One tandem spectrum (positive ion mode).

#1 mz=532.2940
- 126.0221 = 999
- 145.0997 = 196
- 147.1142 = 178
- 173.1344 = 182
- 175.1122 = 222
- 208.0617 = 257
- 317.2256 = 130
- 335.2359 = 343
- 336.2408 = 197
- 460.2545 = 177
Ion C26H46NO8S+, likely [M+H]+ of C26H45NO8S; structure open. Class: Steroids and steroid derivatives. Estimated probability 0.96. Retention time: 3.7 min.
Candidates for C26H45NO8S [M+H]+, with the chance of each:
- CC(CCC(=O)NCCS(=O)(=O)O)C1CCC2(O)C3C(O)CC4CC(O)CC(O)C4(C)C3CCC12C (7%)
- CC(CCC(=O)NCCS(=O)(=O)O)C1CCC2C3C(O)C(O)C4CC(O)C(O)CC4(C)C3CCC12C (in silico) (7%)
- CC(CCC(=O)NCCS(=O)(=O)O)C1CCC2C3C(O)C(O)C4CC(O)CCC4(CO)C3CCC12C (in silico) (4%)
- CC(CCC(=O)NCCS(=O)(=O)O)C1CCC2C3C(O)CC4C(O)C(O)CCC4(C)C3CC(O)C12C (3%)
- something else (79%)
Peaks:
- 460.2545 = C26H38NO4S+ (loss of H8O4)
- 335.2359 = C24H31O+ (loss of C2H15NO7S)
- 317.2256 = C24H29+
- 208.0617 = C10H10NO4+
- 175.1122 = C12H15O+
- 126.0221 = C2H8NO3S+

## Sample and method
Species: Mus musculus
Instrument: maXis
Health: healthy
Treatment: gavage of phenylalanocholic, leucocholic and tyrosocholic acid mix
Extract: methanol-water (7:3)
Material: gall bladder
Background: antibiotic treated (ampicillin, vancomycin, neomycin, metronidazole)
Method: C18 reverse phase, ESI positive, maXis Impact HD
Project: Antibiotic Mice All Tissue
Keywords: Antibiotics, Bile Acids, Mice tissue
